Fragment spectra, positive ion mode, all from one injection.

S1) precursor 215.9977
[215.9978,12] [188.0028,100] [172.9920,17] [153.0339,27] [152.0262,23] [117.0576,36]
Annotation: Peaks explained: 188.0028 C8H8Cl2N+, 152.0262 C8H7ClN+. Ion formula C9H8Cl2NO+; adduct and structure open. tR 9.0 min.

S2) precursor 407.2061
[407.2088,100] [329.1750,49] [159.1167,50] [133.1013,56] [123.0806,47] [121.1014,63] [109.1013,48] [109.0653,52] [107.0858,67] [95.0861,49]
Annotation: Ion C22H31O7+, likely [M+H]+ of C22H30O7; structure open. Class: Prenol lipids. tR 9.0 min.

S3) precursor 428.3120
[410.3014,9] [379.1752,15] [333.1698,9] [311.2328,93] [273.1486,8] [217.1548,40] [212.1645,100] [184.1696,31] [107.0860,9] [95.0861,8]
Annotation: Fragments: 311.2328 C17H31N2O3+, 217.1548 C10H21N2O3+, 212.1645 C12H22NO2+. Ion C22H42N3O5+, likely [M+H]+ of C22H41N3O5; structure open. tR 9.1 min.

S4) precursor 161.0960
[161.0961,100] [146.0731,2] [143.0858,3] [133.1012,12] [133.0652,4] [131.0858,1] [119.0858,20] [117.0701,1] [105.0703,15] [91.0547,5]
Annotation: Ion formula C11H13O+; adduct and structure open. tR 9.2 min.

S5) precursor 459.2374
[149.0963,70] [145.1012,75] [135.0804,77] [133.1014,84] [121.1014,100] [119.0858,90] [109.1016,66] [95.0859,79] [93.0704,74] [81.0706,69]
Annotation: Peaks explained: 149.0963 C10H13O+, 119.0858 C9H11+, 95.0859 C7H11+, 93.0704 C7H9+. Ion formula C26H35O7+; adduct and structure open. tR 9.3 min.

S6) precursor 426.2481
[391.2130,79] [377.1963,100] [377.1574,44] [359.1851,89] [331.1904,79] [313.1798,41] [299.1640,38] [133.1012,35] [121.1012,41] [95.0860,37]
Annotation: Fragment formulas: 391.2130 C22H31O6+, 377.1963 C21H29O6+, 359.1851 C21H27O5+, 331.1904 C20H27O4+. Ion C22H36NO7+, likely [M+NH4]+ of C22H32O7; structure open. tR 9.3 min.

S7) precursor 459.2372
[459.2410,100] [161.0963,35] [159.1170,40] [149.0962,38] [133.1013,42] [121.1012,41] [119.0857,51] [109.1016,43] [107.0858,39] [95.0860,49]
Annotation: Ion formula C26H35O7+; adduct and structure open. tR 9.7 min.

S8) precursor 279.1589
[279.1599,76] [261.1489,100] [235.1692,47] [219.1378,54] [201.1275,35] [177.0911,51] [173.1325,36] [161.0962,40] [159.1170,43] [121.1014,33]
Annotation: Peaks explained: 261.1489 C16H21O3+, 219.1378 C14H19O2+, 177.0911 C11H13O2+, 173.1325 C13H17+. Level 3: related to the [M+H]+ ion of Eremofortin B, CC(C)=C1CC2(C)C(=CC1=O)C1OC1C(O)C2C, with +CH2O (+30.0106 Da). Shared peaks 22, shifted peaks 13. Likely C16H22O4, observed as [M+H]+. Treat the relationship as a lead only. tR 9.8 min.

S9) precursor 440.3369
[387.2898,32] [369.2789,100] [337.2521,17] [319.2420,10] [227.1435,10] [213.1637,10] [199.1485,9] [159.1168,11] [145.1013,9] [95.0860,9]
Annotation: Assigned ions: 387.2898 C25H39O3+, 369.2789 C25H37O2+, 337.2521 C24H33O+, 227.1435 C16H19O+. Ion formula C25H46NO5+; adduct and structure open. Class: Steroids and steroid derivatives. tR 9.8 min.

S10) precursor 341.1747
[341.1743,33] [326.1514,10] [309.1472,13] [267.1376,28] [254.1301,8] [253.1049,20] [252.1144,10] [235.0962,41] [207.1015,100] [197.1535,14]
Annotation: Peaks explained: 267.1376 C18H19O2+, 235.0962 C13H15O4+, 207.1015 C12H15O3+. Ion formula C21H25O4+; adduct and structure open. tR 9.8 min.

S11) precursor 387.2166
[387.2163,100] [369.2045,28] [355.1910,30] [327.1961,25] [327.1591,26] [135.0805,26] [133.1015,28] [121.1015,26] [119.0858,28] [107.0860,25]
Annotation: Fragments: 355.1910 C22H27O4+, 327.1591 C20H23O4+, 119.0858 C9H11+, 107.0860 C8H11+. Ion formula C23H31O5+; adduct and structure open. tR 9.8 min.

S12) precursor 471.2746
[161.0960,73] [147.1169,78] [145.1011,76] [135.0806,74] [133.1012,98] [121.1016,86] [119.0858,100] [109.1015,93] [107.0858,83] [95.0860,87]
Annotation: Peaks explained: 119.0858 C9H11+, 109.1015 C8H13+, 107.0858 C8H11+, 95.0860 C7H11+. Ion formula C28H39O6+; adduct and structure open. tR 9.9 min.

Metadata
Source given for the study: environmental samples
Mass spectrometer: Q Exactive
Preparation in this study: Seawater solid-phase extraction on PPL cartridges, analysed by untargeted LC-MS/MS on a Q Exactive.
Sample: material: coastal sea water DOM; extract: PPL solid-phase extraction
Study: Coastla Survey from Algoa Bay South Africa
